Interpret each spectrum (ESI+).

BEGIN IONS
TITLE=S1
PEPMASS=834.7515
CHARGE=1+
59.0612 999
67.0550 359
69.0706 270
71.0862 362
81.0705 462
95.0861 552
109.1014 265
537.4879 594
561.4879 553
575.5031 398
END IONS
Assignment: triacylglycerol; TG 49:2; C52H96O6; [M+NH4]+. Elutes at 12.9 min.

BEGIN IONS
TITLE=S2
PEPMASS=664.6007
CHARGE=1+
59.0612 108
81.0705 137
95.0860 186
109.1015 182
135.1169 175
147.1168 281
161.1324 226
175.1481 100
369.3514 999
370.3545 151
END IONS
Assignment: [M+NH4]+ of CE 18:3, C45H74O2 (rule-based lipid annotation). Elutes at 12.9 min.

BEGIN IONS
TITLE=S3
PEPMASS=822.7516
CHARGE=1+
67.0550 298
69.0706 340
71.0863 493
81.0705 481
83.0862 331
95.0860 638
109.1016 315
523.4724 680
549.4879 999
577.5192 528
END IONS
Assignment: Peaks explained: 577.5192 C37H69O4+, 549.4879 C35H65O4+, 523.4724 C33H63O4+, 95.0860 C7H11+. Level 3: TG 48:1 | C51H96O6 | [M+NH4]+. Elutes at 13.0 min.

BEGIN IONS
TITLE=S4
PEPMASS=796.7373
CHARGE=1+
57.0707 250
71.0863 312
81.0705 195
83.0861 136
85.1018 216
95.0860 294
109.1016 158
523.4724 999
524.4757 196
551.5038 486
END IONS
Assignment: Fragments: 551.5038 C35H67O4+, 523.4724 C33H63O4+. triacylglycerol; TG 46:0; C49H94O6; [M+NH4]+. Elutes at 13.0 min.

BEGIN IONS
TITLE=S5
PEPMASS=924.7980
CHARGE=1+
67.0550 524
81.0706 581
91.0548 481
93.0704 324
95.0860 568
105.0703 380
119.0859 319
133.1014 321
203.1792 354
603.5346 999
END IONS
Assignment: Level 3: TG 56:6 | C59H102O6 | [M+NH4]+. Elutes at 13.0 min.

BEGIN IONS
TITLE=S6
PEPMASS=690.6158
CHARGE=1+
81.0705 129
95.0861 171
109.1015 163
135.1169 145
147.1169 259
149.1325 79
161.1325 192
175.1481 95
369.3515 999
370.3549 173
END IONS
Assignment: Peaks explained: 369.3515 C27H45+, 147.1169 C11H15+. [M+NH4]+ of CE 20:4, C47H76O2 (rule-based lipid annotation). Elutes at 13.0 min.

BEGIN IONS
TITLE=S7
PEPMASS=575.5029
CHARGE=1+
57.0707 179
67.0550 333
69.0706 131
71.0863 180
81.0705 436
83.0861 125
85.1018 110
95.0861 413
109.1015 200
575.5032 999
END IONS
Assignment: Ion formula C37H67O4+; adduct and structure open. Elutes at 13.0 min.

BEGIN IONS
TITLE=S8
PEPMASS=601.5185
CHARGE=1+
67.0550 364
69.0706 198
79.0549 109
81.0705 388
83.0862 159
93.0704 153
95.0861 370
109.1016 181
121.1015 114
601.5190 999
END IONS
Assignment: Assigned ions: 95.0861 C7H11+, 81.0705 C6H9+. Likely formula C39H70O5 ([M+H-H2O]+, ion C39H69O4+). Elutes at 13.0 min.

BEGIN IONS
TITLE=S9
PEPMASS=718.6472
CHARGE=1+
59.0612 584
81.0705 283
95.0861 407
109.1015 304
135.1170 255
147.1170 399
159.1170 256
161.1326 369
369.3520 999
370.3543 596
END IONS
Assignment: cholesteryl ester; CE 22:4; C49H80O2; [M+NH4]+. Elutes at 13.1 min.

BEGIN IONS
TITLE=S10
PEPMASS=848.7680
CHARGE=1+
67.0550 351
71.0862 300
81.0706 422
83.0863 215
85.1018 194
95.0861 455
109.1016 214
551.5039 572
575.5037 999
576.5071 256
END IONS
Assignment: Peaks explained: 575.5037 C37H67O4+, 551.5039 C35H67O4+, 95.0861 C7H11+, 81.0706 C6H9+, 71.0862 C5H11+, 67.0550 C5H7+. [M+NH4]+ of TG 50:2, C53H98O6 (rule-based lipid annotation). Only the total of carbons and double bonds is known. Elutes at 13.1 min.

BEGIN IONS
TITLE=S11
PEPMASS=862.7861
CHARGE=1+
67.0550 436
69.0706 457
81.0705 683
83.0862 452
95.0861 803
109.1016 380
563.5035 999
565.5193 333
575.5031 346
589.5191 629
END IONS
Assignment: [M+NH4]+ of TG 51:2, C54H100O6 (rule-based lipid annotation). Elutes at 13.1 min.

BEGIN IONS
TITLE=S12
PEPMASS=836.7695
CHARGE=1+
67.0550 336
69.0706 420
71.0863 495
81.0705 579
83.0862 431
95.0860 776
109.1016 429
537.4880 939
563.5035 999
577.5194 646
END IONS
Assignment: Fragments: 577.5194 C37H69O4+, 563.5035 C36H67O4+, 537.4880 C34H65O4+, 95.0860 C7H11+, 81.0705 C6H9+, 71.0863 C5H11+. Level 3: TG 49:1 | C52H98O6 | [M+NH4]+. Sum composition; the individual chains are not resolved. Elutes at 13.1 min.

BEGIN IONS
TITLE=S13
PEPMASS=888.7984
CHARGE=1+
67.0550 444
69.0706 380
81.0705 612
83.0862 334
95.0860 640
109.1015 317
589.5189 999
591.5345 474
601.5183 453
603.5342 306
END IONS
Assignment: triacylglycerol; TG 53:3; C56H102O6; [M+NH4]+. Elutes at 13.1 min.

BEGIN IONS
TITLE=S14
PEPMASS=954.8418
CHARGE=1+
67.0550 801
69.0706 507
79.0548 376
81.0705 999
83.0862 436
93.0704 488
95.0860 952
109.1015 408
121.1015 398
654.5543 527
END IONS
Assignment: Ion formula C61H112NO6+; adduct and structure open. Class: Glycerolipids. Elutes at 13.1 min.

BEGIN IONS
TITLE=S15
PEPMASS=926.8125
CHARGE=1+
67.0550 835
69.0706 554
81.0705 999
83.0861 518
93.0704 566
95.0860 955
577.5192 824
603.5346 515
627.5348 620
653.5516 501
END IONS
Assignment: triacylglycerol; TG 56:5; C59H104O6; [M+NH4]+. Sum composition; the individual chains are not resolved. Elutes at 13.1 min.

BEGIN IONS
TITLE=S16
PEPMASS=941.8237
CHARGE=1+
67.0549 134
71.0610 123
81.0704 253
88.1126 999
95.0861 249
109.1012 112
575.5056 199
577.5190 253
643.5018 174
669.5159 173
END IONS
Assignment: Ion formula C59H109N2O6+; adduct and structure open. Another ion of the same compound would help confirm this. Elutes at 13.1 min.

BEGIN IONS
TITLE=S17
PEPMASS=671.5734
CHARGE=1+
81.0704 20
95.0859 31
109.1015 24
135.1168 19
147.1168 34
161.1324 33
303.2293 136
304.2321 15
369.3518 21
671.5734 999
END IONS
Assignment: Fragment formulas: 303.2293 C18H32NaO2+, 161.1324 C12H17+, 147.1168 C11H15+, 109.1015 C8H13+, 95.0859 C7H11+, 81.0704 C6H9+. Likely formula C45H76O2 ([M+Na]+, ion C45H76NaO2+). Elutes at 13.2 min.

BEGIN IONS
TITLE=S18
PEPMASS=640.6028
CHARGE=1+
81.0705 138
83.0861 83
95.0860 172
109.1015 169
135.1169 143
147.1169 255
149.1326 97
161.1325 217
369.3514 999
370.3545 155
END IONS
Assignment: CE 16:1, C43H74O2, [M+NH4]+; cholesteryl ester by its class-specific fragments. Elutes at 13.2 min.

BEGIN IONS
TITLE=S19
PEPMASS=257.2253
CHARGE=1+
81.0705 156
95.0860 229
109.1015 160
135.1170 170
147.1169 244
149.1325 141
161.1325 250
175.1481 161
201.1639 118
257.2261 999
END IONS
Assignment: Ion formula C19H29+; adduct and structure open. Elutes at 13.2 min.
Possible structures (probability): 17% Androstane-3,17-diol, CC12CCC3C(CCC4CC(O)CCC43C)C1CCC2O as [M+H-2H2O]+; 9% CC12CCCC1C1CC=C3CC(O)CCC3(C)C1CC2 as [M+H-H2O]+; 9% CC12CCCC=C1CCC1C2CCC2(C)C(O)CCC12 as [M+H-H2O]+; 65% not listed

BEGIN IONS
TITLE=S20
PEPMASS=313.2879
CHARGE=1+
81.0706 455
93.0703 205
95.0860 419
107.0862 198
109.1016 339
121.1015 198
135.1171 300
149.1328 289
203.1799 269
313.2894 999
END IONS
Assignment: Main product ions: 135.1171 C10H15+, 109.1016 C8H13+, 95.0860 C7H11+, 81.0706 C6H9+. Ion formula C23H37+; adduct and structure open. Elutes at 13.2 min.

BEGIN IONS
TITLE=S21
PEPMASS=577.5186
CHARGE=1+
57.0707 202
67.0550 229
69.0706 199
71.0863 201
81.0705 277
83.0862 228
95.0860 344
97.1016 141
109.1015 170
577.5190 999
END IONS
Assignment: Ion formula C37H69O4+; adduct and structure open. Elutes at 13.3 min.

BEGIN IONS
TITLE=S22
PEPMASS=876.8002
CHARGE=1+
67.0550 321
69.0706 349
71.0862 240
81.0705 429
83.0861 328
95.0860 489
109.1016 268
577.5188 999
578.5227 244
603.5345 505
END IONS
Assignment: Level 3: TG 52:2 | C55H102O6 | [M+NH4]+. Elutes at 13.3 min.

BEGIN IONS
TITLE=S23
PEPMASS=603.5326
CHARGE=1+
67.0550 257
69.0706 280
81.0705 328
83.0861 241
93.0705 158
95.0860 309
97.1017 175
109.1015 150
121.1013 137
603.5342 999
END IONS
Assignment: Likely formula C39H72O5 ([M+H-H2O]+, ion C39H71O4+). Class: Glycerolipids. Elutes at 13.3 min.

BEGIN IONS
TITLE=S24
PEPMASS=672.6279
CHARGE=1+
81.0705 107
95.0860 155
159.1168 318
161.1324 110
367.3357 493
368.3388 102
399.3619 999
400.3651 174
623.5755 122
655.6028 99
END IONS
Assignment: Fragment formulas: 399.3619 C28H47O+, 367.3357 C27H43+. Likely formula C44H78O3 ([M+NH4]+, ion C44H82NO3+). Elutes at 13.3 min.
Possible structures for C44H78O3 [M+NH4]+ (probability): 11% CCCCCCCCCCCCCCCC(=O)OC1CCC2(C)C(=CC(OC)C3C2CCC2(C)C(C(C)CCCC(C)C)CCC32)C1 (in silico); 3% CCCCCCCCCCCCCCCC(=O)OC1C=C2C(OC)CC3C(CCC4(C)C(C(C)CCCC(C)C)CCC34)C2(C)CC1 (in silico); 86% not listed

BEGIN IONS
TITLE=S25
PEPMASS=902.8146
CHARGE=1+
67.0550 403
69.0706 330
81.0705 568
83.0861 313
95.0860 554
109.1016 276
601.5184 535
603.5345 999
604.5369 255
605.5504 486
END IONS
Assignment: Lipid: TG 54:3 (C57H104O6, [M+NH4]+). Elutes at 13.3 min.

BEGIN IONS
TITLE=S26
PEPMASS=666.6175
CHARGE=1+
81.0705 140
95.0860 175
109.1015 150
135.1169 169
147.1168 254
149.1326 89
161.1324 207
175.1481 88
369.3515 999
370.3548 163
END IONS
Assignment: Fragments: 369.3515 C27H45+, 161.1324 C12H17+, 147.1168 C11H15+, 95.0860 C7H11+. cholesteryl ester; CE 18:2; C45H76O2; [M+NH4]+. Elutes at 13.3 min.

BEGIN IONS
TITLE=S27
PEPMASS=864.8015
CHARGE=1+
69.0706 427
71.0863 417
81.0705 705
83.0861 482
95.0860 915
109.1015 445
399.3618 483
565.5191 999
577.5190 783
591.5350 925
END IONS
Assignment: Assigned ions: 591.5350 C38H71O4+, 577.5190 C37H69O4+, 565.5191 C36H69O4+, 399.3618 C28H47O+, 95.0860 C7H11+, 81.0705 C6H9+. [M+NH4]+ of TG 51:1, C54H102O6 (rule-based lipid annotation). Elutes at 13.3 min.

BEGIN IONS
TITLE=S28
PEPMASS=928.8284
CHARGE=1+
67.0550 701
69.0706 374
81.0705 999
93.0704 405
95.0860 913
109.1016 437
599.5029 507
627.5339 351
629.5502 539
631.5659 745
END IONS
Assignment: Lipid: TG 56:4 (C59H106O6, [M+NH4]+). Elutes at 13.3 min.

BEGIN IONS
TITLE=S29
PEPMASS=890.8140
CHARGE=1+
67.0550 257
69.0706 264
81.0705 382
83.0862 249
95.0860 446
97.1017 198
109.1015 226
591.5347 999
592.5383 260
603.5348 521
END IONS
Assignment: [M+NH4]+ of TG 53:2, C56H104O6 (rule-based lipid annotation). Elutes at 13.3 min.

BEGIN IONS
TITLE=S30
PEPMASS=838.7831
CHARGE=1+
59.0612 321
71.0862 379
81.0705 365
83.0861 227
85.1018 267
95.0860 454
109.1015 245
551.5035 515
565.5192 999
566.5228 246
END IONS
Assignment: Main product ions: 565.5192 C36H69O4+, 551.5035 C35H67O4+, 95.0860 C7H11+, 85.1018 C6H13+, 81.0705 C6H9+, 71.0862 C5H11+. Lipid: TG 49:0 (C52H100O6, [M+NH4]+). Elutes at 13.4 min.

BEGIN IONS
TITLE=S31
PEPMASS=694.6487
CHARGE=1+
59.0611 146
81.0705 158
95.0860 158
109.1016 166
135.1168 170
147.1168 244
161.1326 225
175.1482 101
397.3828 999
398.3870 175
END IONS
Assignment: SE 29:1/18:2, CCCCCC=CCC=CCCCCCCCC(=O)OC1CCC2(C)C(=CCC3C2CCC2(C)C(C(C)CCC(CC)C(C)C)CCC32)C1 or a close isomer (C47H80O2, [M+NH4]+). Elutes at 13.4 min.
Possible structures for C47H80O2 [M+NH4]+ (probability): 48% SE 29:1/18:2, CCCCCC=CCC=CCCCCCCCC(=O)OC1CCC2(C)C(=CCC3C2CCC2(C)C(C(C)CCC(CC)C(C)C)CCC32)C1; 3% CCCCCCCCCC=CC=CCCCCCC(=O)OC1CCC2(C)C(=CCC3C2CCC2(C)C(C(C)CCC(C)C(C)C)CCC32)C1; 49% not listed

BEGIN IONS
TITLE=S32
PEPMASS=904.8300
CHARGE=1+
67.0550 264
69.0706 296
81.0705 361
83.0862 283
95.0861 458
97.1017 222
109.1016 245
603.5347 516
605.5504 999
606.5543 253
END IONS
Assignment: Level 3: TG 54:2 | C57H106O6 | [M+NH4]+. Elutes at 13.5 min.

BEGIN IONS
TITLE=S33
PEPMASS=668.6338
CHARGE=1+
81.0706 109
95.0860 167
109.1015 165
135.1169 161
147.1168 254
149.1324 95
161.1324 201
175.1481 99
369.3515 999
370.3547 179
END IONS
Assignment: [M+NH4]+ of CE 18:1, C45H78O2 (rule-based lipid annotation). Elutes at 13.5 min.

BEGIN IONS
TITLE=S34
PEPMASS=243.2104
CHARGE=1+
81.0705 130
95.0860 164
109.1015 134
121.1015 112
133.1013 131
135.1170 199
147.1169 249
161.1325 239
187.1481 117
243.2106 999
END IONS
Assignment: Ion formula C18H27+; adduct and structure open. Elutes at 13.5 min.

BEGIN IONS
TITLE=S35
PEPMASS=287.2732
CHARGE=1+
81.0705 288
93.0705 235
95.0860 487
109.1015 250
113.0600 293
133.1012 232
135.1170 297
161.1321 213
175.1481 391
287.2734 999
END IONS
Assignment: Ion formula C21H35+; adduct and structure open. Elutes at 13.5 min.

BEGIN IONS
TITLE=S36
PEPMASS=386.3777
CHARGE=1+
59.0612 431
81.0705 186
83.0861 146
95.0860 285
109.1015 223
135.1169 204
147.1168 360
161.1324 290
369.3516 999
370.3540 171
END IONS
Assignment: Assigned ions: 369.3516 C27H45+, 161.1324 C12H17+, 147.1168 C11H15+, 95.0860 C7H11+. Ion formula C27H48N+; adduct and structure open. Elutes at 13.6 min.

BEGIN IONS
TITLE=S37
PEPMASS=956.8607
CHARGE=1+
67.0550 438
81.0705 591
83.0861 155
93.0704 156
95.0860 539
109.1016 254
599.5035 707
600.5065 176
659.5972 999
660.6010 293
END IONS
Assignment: Main product ions: 659.5972 C43H79O4+, 599.5035 C39H67O4+, 109.1016 C8H13+, 95.0860 C7H11+, 81.0705 C6H9+, 67.0550 C5H7+. triacylglycerol; TG 58:4; C61H110O6; [M+NH4]+. Elutes at 13.6 min.

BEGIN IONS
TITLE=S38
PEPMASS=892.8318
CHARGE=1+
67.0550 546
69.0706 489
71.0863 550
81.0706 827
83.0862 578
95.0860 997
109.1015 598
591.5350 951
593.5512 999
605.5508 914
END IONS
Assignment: Peaks explained: 605.5508 C39H73O4+, 593.5512 C38H73O4+, 591.5350 C38H71O4+, 95.0860 C7H11+. Ion formula C56H110NO6+; adduct and structure open. Elutes at 13.6 min.

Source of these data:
Source: Homo sapiens
Material: plasma
Extract: chloroform/methanol (2:1)
Dataset: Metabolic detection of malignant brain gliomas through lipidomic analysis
Tags: Malignant brain gliomas, Lipidomics
Accession: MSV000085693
